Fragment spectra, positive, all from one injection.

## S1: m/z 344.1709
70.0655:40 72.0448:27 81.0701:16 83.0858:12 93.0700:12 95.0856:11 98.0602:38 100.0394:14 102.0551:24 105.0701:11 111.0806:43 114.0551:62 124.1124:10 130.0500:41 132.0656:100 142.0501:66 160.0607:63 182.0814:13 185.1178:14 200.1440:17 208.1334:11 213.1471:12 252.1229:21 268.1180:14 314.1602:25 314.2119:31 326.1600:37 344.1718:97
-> Ion formula C16H26NO7+; adduct and structure open. It comes off at 543 s.
Peaks:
344.1718 = C16H26NO7+ precursor
326.1600 = C16H24NO6+ loss of H2O
314.1602 = C15H24NO6+ loss of CH2O
268.1180 = C13H18NO5+ loss of C3H8O2
252.1229 = C13H18NO4+ loss of C3H8O3
208.1334 = C12H18NO2+
200.1440 = C14H18N+
185.1178 = C10H17O3+
182.0814 = C9H12NO3+
160.0607 = C6H10NO4+
142.0501 = C6H8NO3+
132.0656 = C5H10NO3+
130.0500 = C5H8NO3+
124.1124 = C8H14N+
114.0551 = C5H8NO2+
111.0806 = C7H11O+
105.0701 = C8H9+
102.0551 = C4H8NO2+
100.0394 = C4H6NO2+
98.0602 = C5H8NO+
95.0856 = C7H11+
93.0700 = C7H9+
83.0858 = C6H11+
81.0701 = C6H9+
72.0448 = C3H6NO+
70.0655 = C4H8N+

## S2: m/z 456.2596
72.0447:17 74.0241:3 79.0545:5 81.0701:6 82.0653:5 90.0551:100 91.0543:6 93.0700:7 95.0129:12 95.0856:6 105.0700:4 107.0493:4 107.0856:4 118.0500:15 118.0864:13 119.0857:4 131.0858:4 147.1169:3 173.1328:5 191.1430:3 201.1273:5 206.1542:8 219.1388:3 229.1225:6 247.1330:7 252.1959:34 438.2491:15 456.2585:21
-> Ion formula probably C23H38NO8+. It comes off at 546 s.
Peaks:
456.2585 = C23H38NO8+ precursor
438.2491 = C23H36NO7+ loss of H2O
252.1959 = C15H26NO2+
247.1330 = C15H19O3+
229.1225 = C15H17O2+
206.1542 = C13H20NO+
201.1273 = C14H17O+
173.1328 = C13H17+
119.0857 = C9H11+
118.0864 = C5H12NO2+
118.0500 = C4H8NO3+
105.0700 = C8H9+
95.0856 = C7H11+
95.0129 = C5H3O2+
93.0700 = C7H9+
91.0543 = C7H7+
90.0551 = C3H8NO2+
82.0653 = C5H8N+
81.0701 = C6H9+
79.0545 = C6H7+
72.0447 = C3H6NO+

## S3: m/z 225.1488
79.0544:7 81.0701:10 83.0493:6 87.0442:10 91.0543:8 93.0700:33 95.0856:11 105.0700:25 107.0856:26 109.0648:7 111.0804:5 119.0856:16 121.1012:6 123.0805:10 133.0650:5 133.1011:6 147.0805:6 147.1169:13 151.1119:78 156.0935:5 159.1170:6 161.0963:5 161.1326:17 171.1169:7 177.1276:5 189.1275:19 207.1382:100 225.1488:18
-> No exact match. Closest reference: FA 18:2;O3 ([M+H-2H2O]+ 293.2111), shifted by -68.0626 (-C5H8). Ion formula C13H21O3+. The link is tentative. It comes off at 542 s.
Peaks:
225.1488 = C13H21O3+ precursor
207.1382 = C13H19O2+ loss of H2O
189.1275 = C13H17O+ loss of 2 H2O
171.1169 = C13H15+ loss of 3 H2O
161.1326 = C12H17+ loss of CH2O2 + H2O
159.1170 = C12H15+ loss of CH6O3
151.1119 = C10H15O+ loss of C3H6O2
147.1169 = C11H15+ loss of C2H6O3
133.1011 = C10H13+ loss of C3H8O3
123.0805 = C8H11O+
121.1012 = C9H13+
119.0856 = C9H11+
109.0648 = C7H9O+
107.0856 = C8H11+
105.0700 = C8H9+
95.0856 = C7H11+
93.0700 = C7H9+
91.0543 = C7H7+
83.0493 = C5H7O+
81.0701 = C6H9+
79.0544 = C6H7+

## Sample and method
Organism listed for the study: Solanum lycopersicum
MS platform: Q Exactive
Preparation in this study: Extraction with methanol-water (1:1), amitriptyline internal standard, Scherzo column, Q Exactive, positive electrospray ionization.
Extract: methanol-water (1:1)
Material: soil
Method: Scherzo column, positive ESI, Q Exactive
Data set: Tomato Endophyte Positive Mode
